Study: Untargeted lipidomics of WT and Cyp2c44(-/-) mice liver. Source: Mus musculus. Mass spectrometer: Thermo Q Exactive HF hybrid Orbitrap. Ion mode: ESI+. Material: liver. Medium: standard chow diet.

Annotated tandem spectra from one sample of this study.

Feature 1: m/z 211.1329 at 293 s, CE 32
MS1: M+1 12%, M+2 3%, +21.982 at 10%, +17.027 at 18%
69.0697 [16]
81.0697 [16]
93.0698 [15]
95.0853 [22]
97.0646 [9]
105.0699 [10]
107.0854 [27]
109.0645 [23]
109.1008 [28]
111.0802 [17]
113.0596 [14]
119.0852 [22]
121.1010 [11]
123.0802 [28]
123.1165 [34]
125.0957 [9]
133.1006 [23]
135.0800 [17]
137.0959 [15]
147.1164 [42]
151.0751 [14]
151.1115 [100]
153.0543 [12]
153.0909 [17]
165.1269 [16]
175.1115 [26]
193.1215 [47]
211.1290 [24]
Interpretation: Composition C12H19O3+; not identified further.
Peak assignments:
193.1215 C12H17O2+ (loss of H2O)
175.1115 C12H15O+ (loss of 2 H2O)
165.1269 C11H17O+ (loss of CH2O2)
153.0909 C9H13O2+ (loss of C3H6O)
153.0543 C8H9O3+ (loss of C4H10)
151.1115 C10H15O+ (loss of C2H4O2)
151.0751 C9H11O2+ (loss of C3H8O)
147.1164 C11H15+ (loss of CH2O2 + H2O)
137.0959 C9H13O+ (loss of C3H6O2)
135.0800 C9H11O+ (loss of C3H8O2)
133.1006 C10H13+ (loss of C2H6O3)
125.0957 C8H13O+ (loss of C4H6O2)
119.0852 C9H11+ (loss of C3H8O3)
113.0596 C6H9O2+ (loss of C6H10O)
111.0802 C7H11O+
109.1008 C8H13+
109.0645 C7H9O+
107.0854 C8H11+
105.0699 C8H9+
97.0646 C6H9O+
95.0853 C7H11+
93.0698 C7H9+
81.0697 C6H9+
69.0697 C5H9+

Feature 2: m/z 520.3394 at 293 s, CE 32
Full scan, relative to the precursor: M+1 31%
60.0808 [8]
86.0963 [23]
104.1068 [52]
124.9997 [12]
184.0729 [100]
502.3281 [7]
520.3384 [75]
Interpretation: Lipid: LPC 18:2 (C26H50NO7P, [M+H]+).
Peak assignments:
520.3384 C26H51NO7P+ precursor
502.3281 C26H49NO6P+ (loss of H2O)
184.0729 C5H15NO4P+
124.9997 C2H6O4P+
104.1068 C5H14NO+
86.0963 C5H12N+
60.0808 C3H10N+

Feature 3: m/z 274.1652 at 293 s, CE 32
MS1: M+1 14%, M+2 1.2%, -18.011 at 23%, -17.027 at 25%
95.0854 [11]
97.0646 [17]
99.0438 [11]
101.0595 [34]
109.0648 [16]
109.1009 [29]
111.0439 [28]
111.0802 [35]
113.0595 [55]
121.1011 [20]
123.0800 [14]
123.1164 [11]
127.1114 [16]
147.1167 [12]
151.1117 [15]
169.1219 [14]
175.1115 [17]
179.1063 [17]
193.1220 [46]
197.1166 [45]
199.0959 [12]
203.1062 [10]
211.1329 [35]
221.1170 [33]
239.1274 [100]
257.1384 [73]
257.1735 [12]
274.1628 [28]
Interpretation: Composition C13H24NO5+; not identified further.
Peak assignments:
274.1628 C13H24NO5+ precursor
257.1384 C13H21O5+ (loss of NH3)
239.1274 C13H19O4+ (loss of H2O + NH3)
221.1170 C13H17O3+ (loss of 2 H2O + NH3)
211.1329 C12H19O3+ (loss of CH5NO2)
203.1062 C13H15O2+ (loss of H9NO3)
199.0959 C10H15O4+ (loss of C3H9NO)
197.1166 C11H17O3+ (loss of C2H7NO2)
193.1220 C12H17O2+ (loss of CH7NO3)
179.1063 C11H15O2+ (loss of C2H9NO3)
175.1115 C12H15O+ (loss of CH9NO4)
169.1219 C10H17O2+
151.1117 C10H15O+
147.1167 C11H15+
127.1114 C8H15O+
113.0595 C6H9O2+
111.0802 C7H11O+
111.0439 C6H7O2+
109.1009 C8H13+
109.0648 C7H9O+
101.0595 C5H9O2+
99.0438 C5H7O2+
97.0646 C6H9O+
95.0854 C7H11+

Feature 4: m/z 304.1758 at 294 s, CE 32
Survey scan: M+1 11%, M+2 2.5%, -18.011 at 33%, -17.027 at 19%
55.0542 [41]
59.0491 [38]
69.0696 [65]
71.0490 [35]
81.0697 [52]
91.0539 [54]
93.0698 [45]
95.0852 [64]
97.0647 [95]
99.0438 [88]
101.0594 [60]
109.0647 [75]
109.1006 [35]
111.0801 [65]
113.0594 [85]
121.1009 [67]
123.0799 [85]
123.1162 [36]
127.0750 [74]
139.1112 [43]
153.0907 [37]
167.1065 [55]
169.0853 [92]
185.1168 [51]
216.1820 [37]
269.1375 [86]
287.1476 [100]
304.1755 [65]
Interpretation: Composition C14H26NO6+; not identified further.
Peak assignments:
304.1755 C14H26NO6+ precursor
287.1476 C14H23O6+ (loss of NH3)
269.1375 C14H21O5+ (loss of H2O + NH3)
185.1168 C10H17O3+
169.0853 C9H13O3+
167.1065 C10H15O2+
153.0907 C9H13O2+
139.1112 C9H15O+
127.0750 C7H11O2+
113.0594 C6H9O2+
111.0801 C7H11O+
109.1006 C8H13+
109.0647 C7H9O+
101.0594 C5H9O2+
99.0438 C5H7O2+
97.0647 C6H9O+
95.0852 C7H11+
93.0698 C7H9+
91.0539 C7H7+
81.0697 C6H9+
71.0490 C4H7O+
69.0696 C5H9+
59.0491 C3H7O+
55.0542 C4H7+

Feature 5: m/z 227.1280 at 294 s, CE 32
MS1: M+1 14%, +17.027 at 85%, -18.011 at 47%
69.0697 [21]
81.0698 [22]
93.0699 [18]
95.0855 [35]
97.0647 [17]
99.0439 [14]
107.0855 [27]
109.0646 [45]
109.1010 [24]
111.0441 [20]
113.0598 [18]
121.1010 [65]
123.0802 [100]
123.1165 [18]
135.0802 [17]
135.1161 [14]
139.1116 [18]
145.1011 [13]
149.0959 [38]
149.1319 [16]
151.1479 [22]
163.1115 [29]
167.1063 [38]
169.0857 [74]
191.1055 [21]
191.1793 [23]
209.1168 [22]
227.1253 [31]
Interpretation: Composition C12H19O4+; not identified further. Possibly formed in the source.
Peak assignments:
227.1253 C12H19O4+ precursor
209.1168 C12H17O3+ (loss of H2O)
191.1055 C12H15O2+ (loss of 2 H2O)
169.0857 C9H13O3+ (loss of C3H6O)
167.1063 C10H15O2+ (loss of C2H4O2)
163.1115 C11H15O+ (loss of CH2O2 + H2O)
149.1319 C11H17+ (loss of CH2O4)
149.0959 C10H13O+ (loss of C2H6O3)
145.1011 C11H13+ (loss of CH6O4)
139.1116 C9H15O+ (loss of C3H4O3)
135.1161 C10H15+ (loss of C2H4O4)
135.0802 C9H11O+ (loss of C3H8O3)
113.0598 C6H9O2+
111.0441 C6H7O2+
109.1010 C8H13+
109.0646 C7H9O+
107.0855 C8H11+
99.0439 C5H7O2+
97.0647 C6H9O+
95.0855 C7H11+
93.0699 C7H9+
81.0698 C6H9+
69.0697 C5H9+

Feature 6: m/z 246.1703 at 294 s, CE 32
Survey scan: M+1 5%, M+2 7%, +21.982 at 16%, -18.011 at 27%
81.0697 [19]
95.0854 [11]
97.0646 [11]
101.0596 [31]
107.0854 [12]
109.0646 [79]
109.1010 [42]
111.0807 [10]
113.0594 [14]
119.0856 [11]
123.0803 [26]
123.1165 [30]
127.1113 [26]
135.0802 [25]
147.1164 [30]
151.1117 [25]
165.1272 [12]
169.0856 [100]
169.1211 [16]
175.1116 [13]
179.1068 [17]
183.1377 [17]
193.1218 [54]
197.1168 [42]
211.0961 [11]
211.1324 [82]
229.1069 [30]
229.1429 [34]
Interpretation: Composition C12H24NO4+; not identified further.
Peak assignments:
229.1429 C12H21O4+ (loss of NH3)
211.1324 C12H19O3+ (loss of H2O + NH3)
197.1168 C11H17O3+ (loss of CH7NO)
193.1218 C12H17O2+ (loss of 2 H2O + NH3)
183.1377 C11H19O2+ (loss of CH5NO2)
179.1068 C11H15O2+ (loss of CH9NO2)
175.1116 C12H15O+ (loss of H9NO3)
169.1211 C10H17O2+ (loss of C2H7NO2)
169.0856 C9H13O3+ (loss of C3H11NO)
165.1272 C11H17O+ (loss of CH7NO3)
151.1117 C10H15O+ (loss of C2H9NO3)
147.1164 C11H15+ (loss of CH9NO4)
135.0802 C9H11O+
127.1113 C8H15O+
119.0856 C9H11+
113.0594 C6H9O2+
111.0807 C7H11O+
109.1010 C8H13+
109.0646 C7H9O+
107.0854 C8H11+
101.0596 C5H9O2+
97.0646 C6H9O+
95.0854 C7H11+
81.0697 C6H9+

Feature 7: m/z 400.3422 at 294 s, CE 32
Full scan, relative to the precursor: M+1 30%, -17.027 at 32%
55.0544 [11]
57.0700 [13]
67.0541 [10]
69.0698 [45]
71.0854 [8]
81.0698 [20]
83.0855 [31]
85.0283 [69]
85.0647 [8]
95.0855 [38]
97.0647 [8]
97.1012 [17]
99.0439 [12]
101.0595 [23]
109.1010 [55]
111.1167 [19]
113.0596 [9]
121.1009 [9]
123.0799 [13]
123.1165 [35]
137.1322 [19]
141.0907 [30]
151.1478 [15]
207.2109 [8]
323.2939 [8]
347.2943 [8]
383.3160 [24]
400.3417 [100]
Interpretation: Lipid: CAR 16:0 (C23H45NO4, [M+H]+).
Peak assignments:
400.3417 C23H46NO4+ precursor
383.3160 C23H43O4+ (loss of NH3)
347.2943 C23H39O2+ (loss of 2 H2O + NH3)
323.2939 C21H39O2+ (loss of C2H7NO2)
207.2109 C15H27+
151.1478 C11H19+
141.0907 C8H13O2+
137.1322 C10H17+
113.0596 C6H9O2+
111.1167 C8H15+
109.1010 C8H13+
101.0595 C5H9O2+
99.0439 C5H7O2+
97.1012 C7H13+
97.0647 C6H9O+
95.0855 C7H11+
85.0647 C5H9O+
85.0283 C4H5O2+
83.0855 C6H11+
81.0698 C6H9+
71.0854 C5H11+
69.0698 C5H9+
67.0541 C5H7+
57.0700 C4H9+
55.0544 C4H7+

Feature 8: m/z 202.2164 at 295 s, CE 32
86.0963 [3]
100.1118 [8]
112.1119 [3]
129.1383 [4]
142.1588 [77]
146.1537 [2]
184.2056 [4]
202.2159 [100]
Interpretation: Likely formula C12H27NO ([M+H]+, ion C12H28NO+). Likely class: Organonitrogen compounds.
Possible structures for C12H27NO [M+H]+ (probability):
0.16 4-(dibutylamino)butan-2-ol, CCCCN(CCCC)CCC(C)O (in silico)
0.84 other
Peak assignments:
202.2159 C12H28NO+ precursor
184.2056 C12H26N+ (loss of H2O)
142.1588 C9H20N+ (loss of C3H8O)
100.1118 C6H14N+

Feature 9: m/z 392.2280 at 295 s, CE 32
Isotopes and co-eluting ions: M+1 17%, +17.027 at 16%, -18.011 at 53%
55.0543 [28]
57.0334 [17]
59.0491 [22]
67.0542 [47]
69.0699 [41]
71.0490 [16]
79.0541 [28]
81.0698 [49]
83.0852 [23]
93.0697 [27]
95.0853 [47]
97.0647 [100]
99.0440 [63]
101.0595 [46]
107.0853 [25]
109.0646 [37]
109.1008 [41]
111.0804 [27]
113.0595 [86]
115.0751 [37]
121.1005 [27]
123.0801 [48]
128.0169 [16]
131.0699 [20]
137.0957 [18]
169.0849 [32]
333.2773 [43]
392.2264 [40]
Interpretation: Likely formula C18H30O8 ([M+NH4]+, ion C18H34NO8+).
Peak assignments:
392.2264 C18H34NO8+ precursor
169.0849 C9H13O3+
137.0957 C9H13O+
131.0699 C6H11O3+
115.0751 C6H11O2+
113.0595 C6H9O2+
111.0804 C7H11O+
109.1008 C8H13+
109.0646 C7H9O+
107.0853 C8H11+
101.0595 C5H9O2+
99.0440 C5H7O2+
97.0647 C6H9O+
95.0853 C7H11+
93.0697 C7H9+
83.0852 C6H11+
81.0698 C6H9+
79.0541 C6H7+
71.0490 C4H7O+
69.0699 C5H9+
67.0542 C5H7+
59.0491 C3H7O+
57.0334 C3H5O+
55.0543 C4H7+

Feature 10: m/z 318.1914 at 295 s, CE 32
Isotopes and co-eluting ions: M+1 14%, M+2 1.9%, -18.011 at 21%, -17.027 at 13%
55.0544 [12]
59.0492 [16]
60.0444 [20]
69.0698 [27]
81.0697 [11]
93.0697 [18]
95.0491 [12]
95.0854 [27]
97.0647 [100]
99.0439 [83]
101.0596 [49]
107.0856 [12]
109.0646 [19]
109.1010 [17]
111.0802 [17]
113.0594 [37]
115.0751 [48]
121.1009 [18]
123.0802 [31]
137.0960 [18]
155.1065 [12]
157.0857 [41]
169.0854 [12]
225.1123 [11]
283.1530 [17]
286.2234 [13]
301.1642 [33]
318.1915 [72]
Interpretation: Composition C15H28NO6+; not identified further.
Peak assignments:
318.1915 C15H28NO6+ precursor
301.1642 C15H25O6+ (loss of NH3)
283.1530 C15H23O5+ (loss of H2O + NH3)
225.1123 C12H17O4+ (loss of C3H11NO2)
169.0854 C9H13O3+
157.0857 C8H13O3+
155.1065 C9H15O2+
137.0960 C9H13O+
115.0751 C6H11O2+
113.0594 C6H9O2+
111.0802 C7H11O+
109.1010 C8H13+
109.0646 C7H9O+
107.0856 C8H11+
101.0596 C5H9O2+
99.0439 C5H7O2+
97.0647 C6H9O+
95.0854 C7H11+
95.0491 C6H7O+
93.0697 C7H9+
81.0697 C6H9+
69.0698 C5H9+
59.0492 C3H7O+
55.0544 C4H7+

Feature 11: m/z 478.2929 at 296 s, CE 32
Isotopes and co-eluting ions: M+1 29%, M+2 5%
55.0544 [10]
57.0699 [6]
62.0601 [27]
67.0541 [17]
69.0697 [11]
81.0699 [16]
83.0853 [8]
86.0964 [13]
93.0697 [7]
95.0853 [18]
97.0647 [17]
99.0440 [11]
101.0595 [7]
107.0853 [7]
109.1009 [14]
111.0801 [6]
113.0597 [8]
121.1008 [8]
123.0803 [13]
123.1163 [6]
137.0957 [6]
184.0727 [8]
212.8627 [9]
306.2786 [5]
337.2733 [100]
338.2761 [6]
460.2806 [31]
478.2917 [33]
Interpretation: Composition C23H45NO7P+; not identified further.
Peak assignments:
478.2917 C23H45NO7P+ precursor
460.2806 C23H43NO6P+ (loss of H2O)
337.2733 C21H37O3+
306.2786 C20H36NO+
184.0727 C5H15NO4P+
137.0957 C9H13O+
113.0597 C6H9O2+
111.0801 C7H11O+
109.1009 C8H13+
107.0853 C8H11+
101.0595 C5H9O2+
99.0440 C5H7O2+
97.0647 C6H9O+
95.0853 C7H11+
93.0697 C7H9+
86.0964 C5H12N+
83.0853 C6H11+
81.0699 C6H9+
69.0697 C5H9+
67.0541 C5H7+
62.0601 C2H8NO+
57.0699 C4H9+
55.0544 C4H7+

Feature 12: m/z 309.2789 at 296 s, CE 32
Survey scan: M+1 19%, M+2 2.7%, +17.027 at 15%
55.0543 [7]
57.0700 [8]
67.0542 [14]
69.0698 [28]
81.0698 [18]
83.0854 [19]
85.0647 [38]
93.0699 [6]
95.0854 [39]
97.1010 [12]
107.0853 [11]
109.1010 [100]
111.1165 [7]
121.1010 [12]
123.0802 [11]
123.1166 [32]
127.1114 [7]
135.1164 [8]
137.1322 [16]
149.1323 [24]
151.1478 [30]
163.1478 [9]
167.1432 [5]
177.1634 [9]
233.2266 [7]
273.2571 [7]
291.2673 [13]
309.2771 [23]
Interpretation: Composition C20H37O2+; not identified further.
Peak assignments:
309.2771 C20H37O2+ precursor
291.2673 C20H35O+ (loss of H2O)
273.2571 C20H33+ (loss of 2 H2O)
233.2266 C17H29+ (loss of C3H8O2)
177.1634 C13H21+
167.1432 C11H19O+
163.1478 C12H19+
151.1478 C11H19+
149.1323 C11H17+
137.1322 C10H17+
135.1164 C10H15+
127.1114 C8H15O+
111.1165 C8H15+
109.1010 C8H13+
107.0853 C8H11+
97.1010 C7H13+
95.0854 C7H11+
93.0699 C7H9+
85.0647 C5H9O+
83.0854 C6H11+
81.0698 C6H9+
69.0698 C5H9+
67.0542 C5H7+
57.0700 C4H9+
55.0543 C4H7+

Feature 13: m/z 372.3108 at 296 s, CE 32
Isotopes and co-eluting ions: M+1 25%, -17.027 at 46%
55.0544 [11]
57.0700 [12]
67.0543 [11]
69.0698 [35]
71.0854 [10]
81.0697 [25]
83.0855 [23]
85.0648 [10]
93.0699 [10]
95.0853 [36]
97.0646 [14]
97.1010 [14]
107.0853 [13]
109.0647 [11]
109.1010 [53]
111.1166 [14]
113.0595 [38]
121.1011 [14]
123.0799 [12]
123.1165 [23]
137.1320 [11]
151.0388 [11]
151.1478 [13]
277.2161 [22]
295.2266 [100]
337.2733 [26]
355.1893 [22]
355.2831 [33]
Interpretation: Likely formula C21H38O4 ([M+NH4]+, ion C21H42NO4+).
Peak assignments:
355.2831 C21H39O4+ (loss of NH3)
337.2733 C21H37O3+ (loss of H2O + NH3)
295.2266 C18H31O3+ (loss of C3H11NO)
277.2161 C18H29O2+ (loss of C3H13NO2)
151.1478 C11H19+
137.1320 C10H17+
113.0595 C6H9O2+
111.1166 C8H15+
109.1010 C8H13+
109.0647 C7H9O+
107.0853 C8H11+
97.1010 C7H13+
97.0646 C6H9O+
95.0853 C7H11+
93.0699 C7H9+
85.0648 C5H9O+
83.0855 C6H11+
81.0697 C6H9+
71.0854 C5H11+
69.0698 C5H9+
67.0543 C5H7+
57.0700 C4H9+
55.0544 C4H7+

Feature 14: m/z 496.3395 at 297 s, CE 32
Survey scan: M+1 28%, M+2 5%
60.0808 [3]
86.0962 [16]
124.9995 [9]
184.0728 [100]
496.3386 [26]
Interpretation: Composition C24H51NO7P+; not identified further. Likely class: Glycerophospholipids.
Peak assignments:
496.3386 C24H51NO7P+ precursor
184.0728 C5H15NO4P+
124.9995 C2H6O4P+
86.0962 C5H12N+

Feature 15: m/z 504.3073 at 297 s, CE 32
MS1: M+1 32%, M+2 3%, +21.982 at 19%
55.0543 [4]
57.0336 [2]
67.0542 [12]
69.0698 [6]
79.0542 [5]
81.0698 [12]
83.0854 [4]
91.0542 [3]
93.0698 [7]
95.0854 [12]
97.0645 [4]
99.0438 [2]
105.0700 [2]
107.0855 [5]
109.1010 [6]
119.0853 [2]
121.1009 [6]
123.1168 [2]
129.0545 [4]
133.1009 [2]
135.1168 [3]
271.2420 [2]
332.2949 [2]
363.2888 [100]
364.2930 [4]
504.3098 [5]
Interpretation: Level 3: LPE 20:3 | C25H46NO7P | [M+H]+.
Peak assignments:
504.3098 C25H47NO7P+ precursor
363.2888 C23H39O3+
109.1010 C8H13+
107.0855 C8H11+
97.0645 C6H9O+
95.0854 C7H11+
93.0698 C7H9+
81.0698 C6H9+
79.0542 C6H7+
69.0698 C5H9+
67.0542 C5H7+

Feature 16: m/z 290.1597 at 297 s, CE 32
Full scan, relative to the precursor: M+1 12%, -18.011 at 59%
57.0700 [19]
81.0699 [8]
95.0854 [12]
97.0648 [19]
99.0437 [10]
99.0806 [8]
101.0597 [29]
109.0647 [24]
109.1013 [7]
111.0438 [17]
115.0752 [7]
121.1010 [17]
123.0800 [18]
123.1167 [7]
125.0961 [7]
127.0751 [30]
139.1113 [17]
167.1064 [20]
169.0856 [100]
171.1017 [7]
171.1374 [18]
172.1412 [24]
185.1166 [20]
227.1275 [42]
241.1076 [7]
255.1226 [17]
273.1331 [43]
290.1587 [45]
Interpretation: Composition C13H24NO6+; not identified further.
Peak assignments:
290.1587 C13H24NO6+ precursor
273.1331 C13H21O6+ (loss of NH3)
255.1226 C13H19O5+ (loss of H2O + NH3)
241.1076 C12H17O5+ (loss of CH7NO)
227.1275 C12H19O4+ (loss of CH5NO2)
185.1166 C10H17O3+
171.1374 C10H19O2+
171.1017 C9H15O3+
169.0856 C9H13O3+
167.1064 C10H15O2+
139.1113 C9H15O+
127.0751 C7H11O2+
125.0961 C8H13O+
115.0752 C6H11O2+
111.0438 C6H7O2+
109.1013 C8H13+
109.0647 C7H9O+
101.0597 C5H9O2+
99.0806 C6H11O+
99.0437 C5H7O2+
97.0648 C6H9O+
95.0854 C7H11+
81.0699 C6H9+
57.0700 C4H9+

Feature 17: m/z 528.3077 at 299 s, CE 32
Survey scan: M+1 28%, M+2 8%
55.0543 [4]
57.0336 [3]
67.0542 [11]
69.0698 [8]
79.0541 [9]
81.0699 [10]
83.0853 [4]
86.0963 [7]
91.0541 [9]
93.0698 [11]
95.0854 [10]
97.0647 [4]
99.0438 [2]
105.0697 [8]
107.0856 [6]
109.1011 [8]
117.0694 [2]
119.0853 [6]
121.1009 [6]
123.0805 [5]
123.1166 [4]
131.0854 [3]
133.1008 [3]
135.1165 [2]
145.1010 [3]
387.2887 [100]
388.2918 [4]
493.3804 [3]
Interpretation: Lipid: LPE 22:5 (C27H46NO7P, [M+H]+). Double-bond position and branching are not determined.
Peak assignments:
387.2887 C25H39O3+
119.0853 C9H11+
109.1011 C8H13+
107.0856 C8H11+
105.0697 C8H9+
95.0854 C7H11+
93.0698 C7H9+
91.0541 C7H7+
81.0699 C6H9+
79.0541 C6H7+
69.0698 C5H9+
67.0542 C5H7+

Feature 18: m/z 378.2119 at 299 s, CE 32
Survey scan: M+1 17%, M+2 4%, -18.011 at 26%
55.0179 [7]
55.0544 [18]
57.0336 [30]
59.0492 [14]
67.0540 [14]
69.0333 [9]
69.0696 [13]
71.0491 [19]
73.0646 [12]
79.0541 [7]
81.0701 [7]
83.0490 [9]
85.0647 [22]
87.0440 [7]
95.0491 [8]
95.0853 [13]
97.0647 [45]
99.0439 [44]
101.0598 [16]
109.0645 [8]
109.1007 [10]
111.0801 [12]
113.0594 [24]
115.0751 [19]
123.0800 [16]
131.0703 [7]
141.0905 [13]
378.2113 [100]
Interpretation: Composition C17H32NO8+; not identified further.
Possible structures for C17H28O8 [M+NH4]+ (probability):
0.12 C(OCC(COCC1CO1)(COCC1CO1)COCC1CO1)C1CO1
0.88 other
Peak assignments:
378.2113 C17H32NO8+ precursor
141.0905 C8H13O2+
131.0703 C6H11O3+
115.0751 C6H11O2+
113.0594 C6H9O2+
111.0801 C7H11O+
109.1007 C8H13+
109.0645 C7H9O+
101.0598 C5H9O2+
99.0439 C5H7O2+
97.0647 C6H9O+
95.0853 C7H11+
95.0491 C6H7O+
87.0440 C4H7O2+
85.0647 C5H9O+
83.0490 C5H7O+
81.0701 C6H9+
79.0541 C6H7+
73.0646 C4H9O+
71.0491 C4H7O+
69.0696 C5H9+
69.0333 C4H5O+
67.0540 C5H7+
59.0492 C3H7O+
57.0336 C3H5O+
55.0544 C4H7+
55.0179 C3H3O+

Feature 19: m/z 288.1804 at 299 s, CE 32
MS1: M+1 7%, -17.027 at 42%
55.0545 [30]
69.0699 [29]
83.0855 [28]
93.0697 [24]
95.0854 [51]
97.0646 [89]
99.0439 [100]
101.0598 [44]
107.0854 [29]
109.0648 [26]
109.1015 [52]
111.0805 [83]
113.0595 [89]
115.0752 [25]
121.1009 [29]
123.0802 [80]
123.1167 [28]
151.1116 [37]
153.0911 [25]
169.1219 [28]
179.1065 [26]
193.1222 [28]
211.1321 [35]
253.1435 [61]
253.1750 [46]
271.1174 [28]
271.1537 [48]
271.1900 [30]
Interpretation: Best ion formula, uncertain: C14H26NO5+.
Peak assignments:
271.1537 C14H23O5+ (loss of NH3)
253.1435 C14H21O4+ (loss of H2O + NH3)
211.1321 C12H19O3+ (loss of C2H7NO2)
193.1222 C12H17O2+ (loss of C2H9NO3)
179.1065 C11H15O2+
169.1219 C10H17O2+
153.0911 C9H13O2+
151.1116 C10H15O+
115.0752 C6H11O2+
113.0595 C6H9O2+
111.0805 C7H11O+
109.1015 C8H13+
109.0648 C7H9O+
107.0854 C8H11+
101.0598 C5H9O2+
99.0439 C5H7O2+
97.0646 C6H9O+
95.0854 C7H11+
93.0697 C7H9+
83.0855 C6H11+
69.0699 C5H9+
55.0545 C4H7+

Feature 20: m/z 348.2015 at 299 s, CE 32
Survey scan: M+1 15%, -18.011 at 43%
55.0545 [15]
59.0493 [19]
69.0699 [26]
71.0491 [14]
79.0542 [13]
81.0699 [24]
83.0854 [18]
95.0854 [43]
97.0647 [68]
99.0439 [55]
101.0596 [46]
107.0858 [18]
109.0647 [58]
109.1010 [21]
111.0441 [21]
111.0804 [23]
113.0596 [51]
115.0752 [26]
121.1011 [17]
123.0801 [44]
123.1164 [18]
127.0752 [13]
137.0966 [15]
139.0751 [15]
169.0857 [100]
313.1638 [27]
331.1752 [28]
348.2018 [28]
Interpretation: Likely formula C16H26O7 ([M+NH4]+, ion C16H30NO7+).
Peak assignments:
348.2018 C16H30NO7+ precursor
331.1752 C16H27O7+ (loss of NH3)
313.1638 C16H25O6+ (loss of H2O + NH3)
169.0857 C9H13O3+
139.0751 C8H11O2+
137.0966 C9H13O+
127.0752 C7H11O2+
115.0752 C6H11O2+
113.0596 C6H9O2+
111.0804 C7H11O+
111.0441 C6H7O2+
109.1010 C8H13+
109.0647 C7H9O+
107.0858 C8H11+
101.0596 C5H9O2+
99.0439 C5H7O2+
97.0647 C6H9O+
95.0854 C7H11+
83.0854 C6H11+
81.0699 C6H9+
79.0542 C6H7+
71.0491 C4H7O+
69.0699 C5H9+
59.0493 C3H7O+
55.0545 C4H7+

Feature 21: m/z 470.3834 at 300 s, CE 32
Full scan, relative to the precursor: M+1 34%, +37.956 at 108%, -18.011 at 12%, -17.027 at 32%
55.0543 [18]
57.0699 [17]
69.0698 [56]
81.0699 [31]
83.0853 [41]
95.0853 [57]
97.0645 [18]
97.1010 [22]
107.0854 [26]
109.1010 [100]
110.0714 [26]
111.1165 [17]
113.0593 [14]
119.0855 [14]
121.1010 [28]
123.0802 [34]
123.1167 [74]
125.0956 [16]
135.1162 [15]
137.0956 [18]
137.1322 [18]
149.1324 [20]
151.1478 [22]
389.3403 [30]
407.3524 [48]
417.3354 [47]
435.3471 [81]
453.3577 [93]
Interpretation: Best ion formula, uncertain: C27H52NO5+.
Peak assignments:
453.3577 C27H49O5+ (loss of NH3)
435.3471 C27H47O4+ (loss of H2O + NH3)
417.3354 C27H45O3+ (loss of 2 H2O + NH3)
407.3524 C26H47O3+ (loss of CH5NO2)
389.3403 C26H45O2+ (loss of CH7NO3)
151.1478 C11H19+
149.1324 C11H17+
137.1322 C10H17+
137.0956 C9H13O+
135.1162 C10H15+
125.0956 C8H13O+
119.0855 C9H11+
113.0593 C6H9O2+
111.1165 C8H15+
109.1010 C8H13+
107.0854 C8H11+
97.1010 C7H13+
97.0645 C6H9O+
95.0853 C7H11+
83.0853 C6H11+
81.0699 C6H9+
69.0698 C5H9+
57.0699 C4H9+
55.0543 C4H7+

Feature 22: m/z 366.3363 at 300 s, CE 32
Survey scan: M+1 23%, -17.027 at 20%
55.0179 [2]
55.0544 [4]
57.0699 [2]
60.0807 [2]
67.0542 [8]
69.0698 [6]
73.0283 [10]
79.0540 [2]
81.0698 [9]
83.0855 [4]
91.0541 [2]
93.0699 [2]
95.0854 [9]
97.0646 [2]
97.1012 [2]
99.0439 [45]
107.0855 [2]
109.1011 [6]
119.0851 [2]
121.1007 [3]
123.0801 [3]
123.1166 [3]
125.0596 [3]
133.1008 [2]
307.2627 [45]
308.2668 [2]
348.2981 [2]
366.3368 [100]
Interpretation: Composition C23H44NO2+; not identified further.
Peak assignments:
366.3368 C23H44NO2+ precursor
307.2627 C20H35O2+ (loss of C3H9N)
125.0596 C7H9O2+
109.1011 C8H13+
107.0855 C8H11+
99.0439 C5H7O2+
97.1012 C7H13+
95.0854 C7H11+
93.0699 C7H9+
83.0855 C6H11+
81.0698 C6H9+
79.0540 C6H7+
73.0283 C3H5O2+
69.0698 C5H9+
67.0542 C5H7+
60.0807 C3H10N+
57.0699 C4H9+
55.0544 C4H7+
55.0179 C3H3O+
